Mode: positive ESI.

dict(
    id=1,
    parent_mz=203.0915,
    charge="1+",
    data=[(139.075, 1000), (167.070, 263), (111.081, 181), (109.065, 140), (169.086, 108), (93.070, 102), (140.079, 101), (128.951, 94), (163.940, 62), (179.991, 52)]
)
C9H15O5+; most likely C9H14O5 as [M+H]+. No structure assigned. RT = 2.1 min.
Annotated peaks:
  93.070 C7H9+
  109.065 C7H9O+ (C2H6O4 lost)
  111.081 C7H11O+ (C2H4O4 lost)
  139.075 C8H11O2+ (CH2O2 + H2O lost)
  167.070 C9H11O3+ (2 H2O lost)

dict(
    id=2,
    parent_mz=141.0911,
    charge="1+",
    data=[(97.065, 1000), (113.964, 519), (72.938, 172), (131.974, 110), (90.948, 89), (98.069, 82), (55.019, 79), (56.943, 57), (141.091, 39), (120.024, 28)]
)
The ion is C8H13O2+. RT = 1.2 min.
Annotated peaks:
  55.019 C3H3O+ (C5H10O lost)
  97.065 C6H9O+ (C2H4O lost)
  141.091 C8H13O2+ (precursor)
Ranked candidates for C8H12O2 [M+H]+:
  ethenyl hex-2-enoate, C=COC(=O)C=CCCC 0.23
  6-ethenoxyhex-1-en-3-one, C=COCCCC(=O)C=C 0.07
  CCCC=CC(=O)CC=O (in silico) 0.05
  5-oxooct-6-enal, CC=CC(=O)CCCC=O 0.04
  ethenyl 4-methylpent-2-enoate, C=COC(=O)C=CC(C)C 0.04
  none of these 0.57

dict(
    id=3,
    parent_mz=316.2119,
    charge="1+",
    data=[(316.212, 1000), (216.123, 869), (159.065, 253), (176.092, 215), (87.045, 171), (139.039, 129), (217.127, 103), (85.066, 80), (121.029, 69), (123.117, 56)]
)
The ion is C16H30NO5+. RT = 1.5 min.
Annotated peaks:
  85.066 C5H9O+
  87.045 C4H7O2+
  121.029 C7H5O2+
  123.117 C9H15+
  139.039 C7H7O3+
  159.065 C7H11O4+
  176.092 C7H14NO4+
  216.123 C10H18NO4+
  316.212 C16H30NO5+ (precursor)
Ranked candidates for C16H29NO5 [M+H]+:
  COC(=O)CCC(=O)OCCN1C(C)(C)CC(O)CC1(C)C 0.21
  CC1(C)CC(O)CC(C)(C)N1CCOC(=O)CCCC(=O)O (in silico) 0.06
  C=C(CC(=O)OC)OOCCN1C(C)(C)CC(O)CC1(C)C 0.05
  COC(=O)CCC(=O)OCCN1C(C)(C)CCC(O)C1(C)C 0.04
  none of these 0.64

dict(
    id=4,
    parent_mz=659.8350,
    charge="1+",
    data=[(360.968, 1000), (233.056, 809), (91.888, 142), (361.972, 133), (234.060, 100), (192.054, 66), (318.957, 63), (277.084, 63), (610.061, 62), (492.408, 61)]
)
No confident match or formula. RT = 0.5 min

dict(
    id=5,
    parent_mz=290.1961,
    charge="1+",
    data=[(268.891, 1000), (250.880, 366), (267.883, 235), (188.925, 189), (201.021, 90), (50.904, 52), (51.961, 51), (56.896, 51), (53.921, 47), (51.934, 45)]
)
No confident match or formula. RT = 1.1 min

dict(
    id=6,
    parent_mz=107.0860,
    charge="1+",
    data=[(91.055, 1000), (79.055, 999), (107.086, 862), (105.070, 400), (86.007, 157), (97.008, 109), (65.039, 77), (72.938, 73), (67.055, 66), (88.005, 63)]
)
The ion is C8H11+. RT = 0.9 min.
Annotated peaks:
  65.039 C5H5+ (C3H6 lost)
  67.055 C5H7+ (C3H4 lost)
  79.055 C6H7+ (C2H4 lost)
  91.055 C7H7+ (CH4 lost)
  107.086 C8H11+ (precursor)
Ranked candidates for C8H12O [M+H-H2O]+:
  2,5-dimethylcyclohexa-2,4-dien-1-ol, CC1=CC=C(C)C(O)C1 0.07
  1,5-dimethylcyclohexa-2,4-dien-1-ol, CC1=CC=CC(C)(O)C1 0.06
  1,4-dimethylcyclohexa-2,4-dien-1-ol, CC1=CCC(C)(O)C=C1 0.05
  none of these 0.82

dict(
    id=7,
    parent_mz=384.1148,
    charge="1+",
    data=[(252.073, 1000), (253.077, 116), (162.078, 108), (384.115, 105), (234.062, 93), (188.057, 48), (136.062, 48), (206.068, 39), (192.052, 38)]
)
Putatively S-N6-succinyladenosine (C14H17N5O8, [M+H]+): O=C(O)CC(Nc1ncnc2c1ncn2C1OC(CO)C(O)C1O)C(=O)O. Compound class: Purine nucleosides. RT = 0.7 min.
Annotated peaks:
  136.062 C5H6N5+ protonated adenine
  188.057 C8H6N5O+
  192.052 C7H6N5O2+
  206.068 C8H8N5O2+
  384.115 C14H18N5O8+ (precursor)

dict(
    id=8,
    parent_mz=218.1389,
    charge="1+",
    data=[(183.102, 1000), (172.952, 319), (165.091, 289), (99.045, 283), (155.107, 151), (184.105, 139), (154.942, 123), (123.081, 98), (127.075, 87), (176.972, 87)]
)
C10H20NO4+; most likely C10H16O4 as [M+NH4]+. No structure assigned. RT = 1.6 min.
Annotated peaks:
  99.045 C5H7O2+
  123.081 C8H11O+ (C2H9NO3 lost)
  127.075 C7H11O2+ (C3H9NO2 lost)
  155.107 C9H15O2+ (CH5NO2 lost)
  165.091 C10H13O2+ (2 H2O + NH3 lost)
  183.102 C10H15O3+ (H2O + NH3 lost)
Ranked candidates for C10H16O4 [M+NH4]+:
  6,9-dioxo-decanoic acid, CC(=O)CCC(=O)CCCCC(=O)O 0.17
  none of these 0.83

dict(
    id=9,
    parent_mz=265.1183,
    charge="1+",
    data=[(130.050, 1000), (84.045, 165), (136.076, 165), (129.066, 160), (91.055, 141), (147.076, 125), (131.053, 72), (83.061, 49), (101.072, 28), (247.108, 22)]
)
[M+H]+ of Phenylacetylglutamine (C13H16N2O4); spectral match. NC(=O)CCC(NC(=O)Cc1ccccc1)C(=O)O. (Organic acids and derivatives / Carboxylic acids and derivatives). RT = 2.0 min.
Annotated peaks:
  83.061 C4H7N2+
  84.045 C4H6NO+
  91.055 C7H7+ benzyl/tropylium
  101.072 C4H9N2O+
  129.066 C5H9N2O2+
  130.050 C5H8NO3+
  136.076 C8H10NO+
  147.076 C5H11N2O3+
  247.108 C13H15N2O3+ (H2O lost)

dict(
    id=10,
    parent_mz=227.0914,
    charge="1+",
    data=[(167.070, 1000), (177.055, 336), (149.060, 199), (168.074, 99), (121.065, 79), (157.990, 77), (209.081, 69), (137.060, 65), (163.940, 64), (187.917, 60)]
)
C11H15O5+; most likely C11H14O5 as [M+H]+. No structure assigned. RT = 0.4 min.
Annotated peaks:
  121.065 C8H9O+
  137.060 C8H9O2+ (C3H6O3 lost)
  149.060 C9H9O2+ (C2H6O3 lost)
  167.070 C9H11O3+ (C2H4O2 lost)
  177.055 C10H9O3+ (CH6O2 lost)
  209.081 C11H13O4+ (H2O lost)

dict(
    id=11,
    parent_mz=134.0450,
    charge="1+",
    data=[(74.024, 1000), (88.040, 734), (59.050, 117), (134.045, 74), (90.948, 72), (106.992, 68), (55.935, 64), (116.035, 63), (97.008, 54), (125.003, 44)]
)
[M+H]+ of C4H7NO4: Aspartic acid, NC(CC(=O)O)C(=O)O. Likely class: Carboxylic acids and derivatives. RT = 0.8 min.
Annotated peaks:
  59.050 C3H7O+ (CHNO3 lost)
  74.024 C2H4NO2+ (C2H4O2 lost)
  88.040 C3H6NO2+ (CH2O2 lost)
  116.035 C4H6NO3+ (H2O lost)
  134.045 C4H8NO4+ (precursor)
Ranked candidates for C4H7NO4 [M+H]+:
  Aspartic acid, NC(CC(=O)O)C(=O)O 0.96
  none of these 0.04

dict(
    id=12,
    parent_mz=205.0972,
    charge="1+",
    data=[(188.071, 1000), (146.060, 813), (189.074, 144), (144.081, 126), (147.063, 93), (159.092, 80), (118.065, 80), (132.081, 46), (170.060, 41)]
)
Neutral formula C11H12N2O2 ([M+H]+); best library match Tryptophan, SMILES NC(Cc1c[nH]c2ccccc12)C(=O)O. Alternative with the same formula: O=C(O)CNCc1c[nH]c2ccccc12. Class: Organoheterocyclic compounds / Indoles and derivatives. RT = 1.1 min.
Annotated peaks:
  118.065 C8H8N+ (C3H5NO2 lost)
  132.081 C9H10N+ (C2H3NO2 lost)
  144.081 C10H10N+ (CH3NO2 lost)
  146.060 C9H8NO+ (C2H5NO lost)
  159.092 C10H11N2+ (CH2O2 lost)
  170.060 C11H8NO+ (H2O + NH3 lost)
  188.071 C11H10NO2+ (NH3 lost)

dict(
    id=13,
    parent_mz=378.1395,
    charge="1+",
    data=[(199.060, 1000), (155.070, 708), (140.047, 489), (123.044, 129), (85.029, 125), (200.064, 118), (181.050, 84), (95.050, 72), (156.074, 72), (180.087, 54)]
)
Glucosyringic acid, COc1cc(C(=O)O)cc(OC)c1OC1OC(CO)C(O)C(O)C1O or a close isomer (C15H20O10, [M+NH4]+). Likely class: Tannins. RT = 1.0 min.
Annotated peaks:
  85.029 C4H5O2+
  95.050 C6H7O+
  123.044 C7H7O2+
  140.047 C7H8O3+•
  155.070 C8H11O3+
  180.087 C6H14NO5+
  181.050 C9H9O4+
  199.060 C9H11O5+
Ranked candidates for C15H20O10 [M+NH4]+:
  Glucosyringic acid, COc1cc(C(=O)O)cc(OC)c1OC1OC(CO)C(O)C(O)C1O 0.40
  Benzoic acid + 1O, 2MeO, O-Hex, COc1cc(C(=O)OC2OC(CO)C(O)C(O)C2O)cc(OC)c1O 0.12
  none of these 0.48

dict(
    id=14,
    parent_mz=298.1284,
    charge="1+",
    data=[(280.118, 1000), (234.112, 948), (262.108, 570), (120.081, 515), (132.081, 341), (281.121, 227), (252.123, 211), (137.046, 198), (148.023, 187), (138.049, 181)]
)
C14H20NO6+; most likely C14H19NO6 as [M+H]+. No structure assigned. Likely class: Carboxylic acids and derivatives. RT = 0.6 min.
Annotated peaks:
  120.081 C8H10N+
  132.081 C9H10N+
  234.112 C13H16NO3+ (CH2O2 + H2O lost)
  252.123 C13H18NO4+ (CH2O2 lost)
  262.108 C14H16NO4+ (2 H2O lost)
  280.118 C14H18NO5+ (H2O lost)
Ranked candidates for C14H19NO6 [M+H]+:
  O=C(O)C(Cc1ccccc1)NCC1(O)OCC(O)C1O 0.24
  O=C(O)C(Cc1ccccc1)NCC(=O)C(O)C(O)CO 0.19
  none of these 0.57

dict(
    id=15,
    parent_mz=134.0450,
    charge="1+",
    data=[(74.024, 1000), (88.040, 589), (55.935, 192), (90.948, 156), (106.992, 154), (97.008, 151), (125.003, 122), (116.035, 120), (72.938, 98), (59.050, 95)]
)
[M+H]+ of C4H7NO4: Aspartic acid, NC(CC(=O)O)C(=O)O. Likely class: Carboxylic acids and derivatives. RT = 1.3 min.
Annotated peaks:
  59.050 C3H7O+ (CHNO3 lost)
  74.024 C2H4NO2+ (C2H4O2 lost)
  88.040 C3H6NO2+ (CH2O2 lost)
  116.035 C4H6NO3+ (H2O lost)
Ranked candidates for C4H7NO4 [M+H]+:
  Aspartic acid, NC(CC(=O)O)C(=O)O 0.95
  none of these 0.05

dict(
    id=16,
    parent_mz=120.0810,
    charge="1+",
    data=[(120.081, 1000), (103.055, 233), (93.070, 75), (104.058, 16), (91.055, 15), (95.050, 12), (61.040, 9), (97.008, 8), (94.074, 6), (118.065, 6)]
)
The ion is C8H10N+. RT = 0.5 min.
Annotated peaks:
  91.055 C7H7+ (CH3N lost)
  93.070 C7H9+ (HCN lost)
  103.055 C8H7+ (NH3 lost)
  120.081 C8H10N+ (precursor)

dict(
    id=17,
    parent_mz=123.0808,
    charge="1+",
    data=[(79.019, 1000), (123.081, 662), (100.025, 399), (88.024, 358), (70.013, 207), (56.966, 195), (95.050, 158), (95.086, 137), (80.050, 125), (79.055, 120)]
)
C8H11O+; most likely C8H10O as [M+H]+. No structure assigned. RT = 1.3 min.
Annotated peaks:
  79.019 C5H3O+ (C3H8 lost)
  79.055 C6H7+ (C2H4O lost)
  95.050 C6H7O+ (C2H4 lost)
  95.086 C7H11+ (CO lost)
  123.081 C8H11O+ (precursor)

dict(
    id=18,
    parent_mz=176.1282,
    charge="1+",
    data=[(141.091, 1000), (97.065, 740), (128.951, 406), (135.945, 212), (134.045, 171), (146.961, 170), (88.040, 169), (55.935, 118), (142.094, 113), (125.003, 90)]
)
C8H18NO3+; most likely C8H14O3 as [M+NH4]+. No structure assigned. RT = 1.2 min.
Annotated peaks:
  97.065 C6H9O+ (C2H9NO2 lost)
  141.091 C8H13O2+ (H2O + NH3 lost)
Ranked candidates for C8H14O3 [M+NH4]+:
  5-ethyl-5-[(1R)-1-hydroxyethyl]oxolan-2-one, CCC1(C(C)O)CCC(=O)O1 0.05
  4-ethyl-5-oxohexanoic acid, CCC(CCC(=O)O)C(C)=O 0.05
  6-(1-hydroxyethyl)-5-methyloxan-2-one, CC(O)C1OC(=O)CCC1C 0.04
  none of these 0.86

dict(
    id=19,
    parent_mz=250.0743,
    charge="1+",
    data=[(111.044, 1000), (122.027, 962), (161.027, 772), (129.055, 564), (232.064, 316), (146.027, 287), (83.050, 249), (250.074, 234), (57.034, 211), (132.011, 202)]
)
C9H16NO5S+; most likely C9H15NO5S as [M+H]+. No structure assigned. Likely class: Carboxylic acids and derivatives. RT = 0.4 min.
Annotated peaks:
  57.034 C3H5O+
  83.050 C5H7O+
  111.044 C6H7O2+
  122.027 C3H8NO2S+
  129.055 C6H9O3+
  132.011 C4H6NO2S+
  146.027 C5H8NO2S+
  161.027 C6H9O3S+ (C3H7NO2 lost)
  232.064 C9H14NO4S+ (H2O lost)
  250.074 C9H16NO5S+ (precursor)
Ranked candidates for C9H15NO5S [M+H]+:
  CCC(=O)CC(SCC(N)C(=O)O)C(=O)O (in silico) 0.12
  none of these 0.88

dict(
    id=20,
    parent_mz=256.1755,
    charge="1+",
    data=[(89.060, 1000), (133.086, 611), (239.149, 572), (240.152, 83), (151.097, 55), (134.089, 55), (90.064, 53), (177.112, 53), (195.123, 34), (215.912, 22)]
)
[M+NH4]+ of C10H22O6: pentaethylene glycol, OCCOCCOCCOCCOCCO. Likely class: Organooxygen compounds. RT = 1.0 min.
Annotated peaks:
  89.060 C4H9O2+
  133.086 C6H13O3+
  151.097 C6H15O4+
  177.112 C8H17O4+ (C2H9NO2 lost)
  239.149 C10H23O6+ (NH3 lost)
Ranked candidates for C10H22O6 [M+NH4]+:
  pentaethylene glycol, OCCOCCOCCOCCOCCO 0.91
  none of these 0.09

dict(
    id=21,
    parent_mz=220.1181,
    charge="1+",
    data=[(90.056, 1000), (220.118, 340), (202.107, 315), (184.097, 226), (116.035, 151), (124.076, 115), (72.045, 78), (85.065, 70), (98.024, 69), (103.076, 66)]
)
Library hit: pantothenic acid; C9H17NO5; [M+H]+; CC(C)(CO)C(O)C(=O)NCCC(=O)O. Compound class: Organic oxygen compounds > Organooxygen compounds. RT = 0.6 min.
Annotated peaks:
  72.045 C3H6NO+
  85.065 C5H9O+
  90.056 C3H8NO2+
  98.024 C4H4NO2+
  103.076 C5H11O2+
  116.035 C4H6NO3+
  124.076 C7H10NO+ (C2H8O4 lost)
  184.097 C9H14NO3+ (2 H2O lost)
  202.107 C9H16NO4+ (H2O lost)
  220.118 C9H18NO5+ (precursor)

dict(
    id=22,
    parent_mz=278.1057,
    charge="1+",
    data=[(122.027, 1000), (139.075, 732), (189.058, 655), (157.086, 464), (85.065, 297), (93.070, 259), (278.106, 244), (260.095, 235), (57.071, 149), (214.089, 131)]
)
C11H20NO5S+; most likely C11H19NO5S as [M+H]+. No structure assigned. Likely class: Carboxylic acids and derivatives. RT = 2.2 min.
Annotated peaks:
  57.071 C4H9+
  85.065 C5H9O+
  93.070 C7H9+
  122.027 C3H8NO2S+
  139.075 C8H11O2+
  157.086 C8H13O3+
  189.058 C8H13O3S+ (C3H7NO2 lost)
  214.089 C10H16NO2S+ (CH2O2 + H2O lost)
  260.095 C11H18NO4S+ (H2O lost)
  278.106 C11H20NO5S+ (precursor)

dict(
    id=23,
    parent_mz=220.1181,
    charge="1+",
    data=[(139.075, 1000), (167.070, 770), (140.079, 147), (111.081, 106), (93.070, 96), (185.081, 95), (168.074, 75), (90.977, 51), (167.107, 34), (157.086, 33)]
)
C9H18NO5+; most likely C9H14O5 as [M+NH4]+. No structure assigned. RT = 2.1 min.
Annotated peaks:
  93.070 C7H9+
  111.081 C7H11O+
  139.075 C8H11O2+ (CH7NO3 lost)
  167.070 C9H11O3+ (2 H2O + NH3 lost)
  185.081 C9H13O4+ (H2O + NH3 lost)
Ranked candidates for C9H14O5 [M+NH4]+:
  4-oxononanedioic acid, O=C(O)CCCCC(=O)CCC(=O)O 0.11
  5-oxononanedioic acid, O=C(O)CCCC(=O)CCCC(=O)O 0.05
  none of these 0.84

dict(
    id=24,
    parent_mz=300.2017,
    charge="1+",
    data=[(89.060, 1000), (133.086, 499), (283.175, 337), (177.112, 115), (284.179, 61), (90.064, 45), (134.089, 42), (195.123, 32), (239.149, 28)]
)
[M+NH4]+ of C12H26O7: Hexaethylene glycol, OCCOCCOCCOCCOCCOCCO. Likely class: Organooxygen compounds. RT = 1.9 min.
Annotated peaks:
  89.060 C4H9O2+
  133.086 C6H13O3+
  283.175 C12H27O7+ (NH3 lost)
Ranked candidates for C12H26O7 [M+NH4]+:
  Hexaethylene glycol, OCCOCCOCCOCCOCCOCCO 0.94
  none of these 0.06

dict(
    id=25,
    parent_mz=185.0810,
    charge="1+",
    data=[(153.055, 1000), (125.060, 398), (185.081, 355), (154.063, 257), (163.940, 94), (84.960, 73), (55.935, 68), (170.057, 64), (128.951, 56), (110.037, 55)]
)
C9H13O4+; most likely C9H12O4 as [M+H]+. No structure assigned. RT = 2.1 min.
Annotated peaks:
  125.060 C7H9O2+ (C2H4O2 lost)
  153.055 C8H9O3+ (CH4O lost)
  154.063 C8H10O3+•
  185.081 C9H13O4+ (precursor)
Ranked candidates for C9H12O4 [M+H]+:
  3,4,5-Trimethoxyphenol, COc1cc(O)cc(OC)c1OC 0.28
  2,4,5-trimethoxyphenol, COc1cc(OC)c(OC)cc1O 0.14
  2,4,6-Trimethoxyphenol, COc1cc(OC)c(O)c(OC)c1 0.03
  none of these 0.55

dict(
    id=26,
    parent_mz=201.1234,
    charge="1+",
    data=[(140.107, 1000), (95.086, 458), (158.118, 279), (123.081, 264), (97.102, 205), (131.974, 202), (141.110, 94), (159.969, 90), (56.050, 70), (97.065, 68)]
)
The ion is C9H17N2O3+. RT = 2.1 min.
Annotated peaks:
  56.050 C3H6N+
  95.086 C7H11+
  97.065 C6H9O+
  97.102 C7H13+
  123.081 C8H11O+ (CH6N2O2 lost)
  140.107 C8H14NO+ (CH3NO2 lost)
  158.118 C8H16NO2+ (HNCO lost)

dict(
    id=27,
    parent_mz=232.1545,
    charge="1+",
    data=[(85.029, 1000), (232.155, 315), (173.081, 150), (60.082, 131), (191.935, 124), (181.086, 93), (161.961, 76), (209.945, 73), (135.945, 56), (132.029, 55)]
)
Lipid: CAR 4:0 (C11H21NO4, [M+H]+). The spectrum gives chain length, not branching or attachment site. RT = 0.7 min.
Annotated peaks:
  60.082 C3H10N+
  85.029 C4H5O2+
  132.029 C4H6NO4+
  173.081 C8H13O4+ (C3H9N lost)
  232.155 C11H22NO4+ (precursor)

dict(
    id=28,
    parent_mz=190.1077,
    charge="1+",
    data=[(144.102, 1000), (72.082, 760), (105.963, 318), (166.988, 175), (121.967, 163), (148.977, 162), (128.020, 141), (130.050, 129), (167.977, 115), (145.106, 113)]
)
The ion is C8H16NO4+. Likely class: Carboxylic acids and derivatives. RT = 1.9 min.
Annotated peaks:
  72.082 C4H10N+
  130.050 C5H8NO3+ (C3H8O lost)
  144.102 C7H14NO2+ (CH2O2 lost)

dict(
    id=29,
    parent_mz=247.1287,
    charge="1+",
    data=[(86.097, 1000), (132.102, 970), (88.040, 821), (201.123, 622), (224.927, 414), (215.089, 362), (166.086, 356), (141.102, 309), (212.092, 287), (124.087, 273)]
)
C10H19N2O5+; most likely C10H18N2O5 as [M+H]+. No structure assigned. Likely class: Carboxylic acids and derivatives. RT = 0.7 min.
Annotated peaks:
  86.097 C5H12N+
  88.040 C3H6NO2+
  132.102 C6H14NO2+
  141.102 C7H13N2O+
  166.086 C9H12NO2+ (CH7NO3 lost)
  201.123 C9H17N2O3+ (CH2O2 lost)
  212.092 C10H14NO4+ (H2O + NH3 lost)
Ranked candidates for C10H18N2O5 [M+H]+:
  Asp-Ile, CCC(C)C(NC(=O)C(N)CC(=O)O)C(=O)O 0.16
  aspartylleucine, CC(C)CC(NC(=O)C(N)CC(=O)O)C(=O)O 0.10
  none of these 0.74

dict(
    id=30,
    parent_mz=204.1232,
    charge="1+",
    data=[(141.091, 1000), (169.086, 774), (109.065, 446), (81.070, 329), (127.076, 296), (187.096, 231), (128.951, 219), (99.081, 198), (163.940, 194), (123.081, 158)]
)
C9H18NO4+; most likely C9H14O4 as [M+NH4]+. No structure assigned. RT = 0.9 min.
Annotated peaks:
  81.070 C6H9+
  99.081 C6H11O+
  109.065 C7H9O+ (C2H9NO3 lost)
  123.081 C8H11O+ (CH7NO3 lost)
  127.076 C7H11O2+ (C2H7NO2 lost)
  141.091 C8H13O2+ (CH5NO2 lost)
  169.086 C9H13O3+ (H2O + NH3 lost)
  187.096 C9H15O4+ (NH3 lost)
Ranked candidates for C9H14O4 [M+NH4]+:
  1,1-Cyclopentanediacetic acid, O=C(O)CC1(CC(=O)O)CCCC1 0.40
  3-(2,2-dimethyl-5-oxooxolan-3-yl)propanoic acid, CC1(C)OC(=O)CC1CCC(=O)O 0.04
  none of these 0.56

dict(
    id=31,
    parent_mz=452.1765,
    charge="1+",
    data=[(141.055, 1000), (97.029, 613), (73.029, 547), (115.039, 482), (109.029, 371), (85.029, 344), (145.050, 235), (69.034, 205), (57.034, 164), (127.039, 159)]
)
C18H30NO12+; most likely C18H26O12 as [M+NH4]+. No structure assigned. Likely class: Organooxygen compounds. RT = 0.6 min.
Annotated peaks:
  57.034 C3H5O+
  69.034 C4H5O+
  73.029 C3H5O2+
  85.029 C4H5O2+
  97.029 C5H5O2+
  109.029 C6H5O2+
  115.039 C5H7O3+
  127.039 C6H7O3+
  141.055 C7H9O3+
  145.050 C6H9O4+
Ranked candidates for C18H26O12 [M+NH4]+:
  COc1cc(OC2OC(COC3OCC(O)C(O)C3O)C(O)C(O)C2O)ccc1O 0.30
  Capparoside a, COc1cc(O)ccc1OC1OC(COC2OCC(O)C(O)C2O)C(O)C(O)C1O 0.11
  none of these 0.59

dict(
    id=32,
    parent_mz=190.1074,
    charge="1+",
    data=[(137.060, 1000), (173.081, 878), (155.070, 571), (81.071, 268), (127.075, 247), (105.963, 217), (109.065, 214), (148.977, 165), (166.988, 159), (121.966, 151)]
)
C8H16NO4+; most likely C8H12O4 as [M+NH4]+. No structure assigned. RT = 1.4 min.
Annotated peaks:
  81.071 C6H9+
  109.065 C7H9O+ (CH7NO3 lost)
  127.075 C7H11O2+ (CH5NO2 lost)
  137.060 C8H9O2+ (2 H2O + NH3 lost)
  155.070 C8H11O3+ (H2O + NH3 lost)
  173.081 C8H13O4+ (NH3 lost)

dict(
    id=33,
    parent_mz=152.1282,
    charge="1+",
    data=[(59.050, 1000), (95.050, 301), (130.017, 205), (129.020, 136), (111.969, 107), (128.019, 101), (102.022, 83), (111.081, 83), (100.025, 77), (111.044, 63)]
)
C6H18NO3+; most likely C6H14O3 as [M+NH4]+. No structure assigned. Likely class: Organooxygen compounds. RT = 0.6 min.
Annotated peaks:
  59.050 C3H7O+ (C3H11NO2 lost)
Ranked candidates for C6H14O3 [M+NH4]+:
  poly(propylene glycol) macromolecule, CC(O)COC(C)CO 0.11
  1,1'-oxydi-2-propanol, CC(O)COCC(C)O 0.07
  none of these 0.82

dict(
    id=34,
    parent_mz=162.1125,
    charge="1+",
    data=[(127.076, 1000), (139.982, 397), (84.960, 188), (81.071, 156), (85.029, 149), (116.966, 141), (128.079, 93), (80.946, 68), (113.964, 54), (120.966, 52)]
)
C7H16NO3+; most likely C7H12O3 as [M+NH4]+. No structure assigned. RT = 0.7 min.
Annotated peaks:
  81.071 C6H9+ (CH7NO3 lost)
  85.029 C4H5O2+ (C3H11NO lost)
  127.076 C7H11O2+ (H2O + NH3 lost)
Ranked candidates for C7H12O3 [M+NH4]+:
  3-Butyrl propionic acid, CCCC(=O)CCC(=O)O 0.14
  none of these 0.86

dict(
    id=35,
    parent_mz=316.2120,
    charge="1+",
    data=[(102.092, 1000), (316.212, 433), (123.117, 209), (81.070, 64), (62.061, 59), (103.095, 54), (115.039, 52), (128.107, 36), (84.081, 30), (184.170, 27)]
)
C16H30NO5+; most likely C16H29NO5 as [M+H]+. No structure assigned. Likely class: Fatty Acyls. RT = 2.1 min.
Annotated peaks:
  62.061 C2H8NO+
  81.070 C6H9+
  102.092 C5H12NO+
  115.039 C5H7O3+
  123.117 C9H15+
  316.212 C16H30NO5+ (precursor)
Ranked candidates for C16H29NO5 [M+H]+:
  COC(=O)CCC(=O)OCCN1C(C)(C)CC(O)CC1(C)C 0.11
  CC1(C)CC(OC(=O)CCCC(=O)O)CC(C)(C)N1CCO (in silico) 0.03
  COC(=O)CCC(=O)OC1CC(C)(C)N(CCO)C(C)(C)C1 (in silico) 0.03
  none of these 0.83

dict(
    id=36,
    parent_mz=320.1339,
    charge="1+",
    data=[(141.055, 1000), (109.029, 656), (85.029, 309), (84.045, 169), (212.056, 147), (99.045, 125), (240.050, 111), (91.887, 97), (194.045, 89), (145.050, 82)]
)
The ion is C13H22NO8+. Likely class: Organooxygen compounds. RT = 0.5 min.
Annotated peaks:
  85.029 C4H5O2+
  99.045 C5H7O2+
  109.029 C6H5O2+
  141.055 C7H9O3+
  145.050 C6H9O4+
  240.050 C10H10NO6+ (C3H12O2 lost)

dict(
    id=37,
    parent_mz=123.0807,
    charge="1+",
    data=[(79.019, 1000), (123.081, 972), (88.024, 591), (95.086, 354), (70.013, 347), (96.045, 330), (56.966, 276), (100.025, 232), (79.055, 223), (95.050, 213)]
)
C8H11O+; most likely C8H10O as [M+H]+. No structure assigned. RT = 0.7 min.
Annotated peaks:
  79.019 C5H3O+ (C3H8 lost)
  79.055 C6H7+ (C2H4O lost)
  95.050 C6H7O+ (C2H4 lost)
  95.086 C7H11+ (CO lost)
  123.081 C8H11O+ (precursor)

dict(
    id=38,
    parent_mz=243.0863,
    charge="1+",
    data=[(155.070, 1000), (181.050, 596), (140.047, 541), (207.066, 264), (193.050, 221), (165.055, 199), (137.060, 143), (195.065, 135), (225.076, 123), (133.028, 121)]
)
C11H15O6+; most likely C11H14O6 as [M+H]+. No structure assigned. Likely class: Organooxygen compounds. RT = 1.3 min.
Annotated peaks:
  133.028 C8H5O2+
  137.060 C8H9O2+
  140.047 C7H8O3+•
  155.070 C8H11O3+ (C3H4O3 lost)
  165.055 C9H9O3+ (C2H6O3 lost)
  181.050 C9H9O4+ (C2H6O2 lost)
  193.050 C10H9O4+ (CH6O2 lost)
  195.065 C10H11O4+ (CH4O2 lost)
  207.066 C11H11O4+ (2 H2O lost)
  225.076 C11H13O5+ (H2O lost)
Ranked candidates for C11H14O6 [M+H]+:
  2,3-dihydroxy-1-(4-hydroxy-3,5-dimethoxyphenyl)propan-1-one, COc1cc(C(=O)C(O)CO)cc(OC)c1O 0.48
  methyl 2-hydroxy-2-(4-hydroxy-3,5-dimethoxyphenyl)acetate, COC(=O)C(O)c1cc(OC)c(O)c(OC)c1 0.04
  none of these 0.48

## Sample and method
Species: Homo sapiens
Mass spectrometer: Q Exactive
Study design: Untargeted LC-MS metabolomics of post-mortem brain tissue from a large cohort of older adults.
Sample: material: brain tissue
Title: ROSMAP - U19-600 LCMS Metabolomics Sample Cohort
Keywords: brain
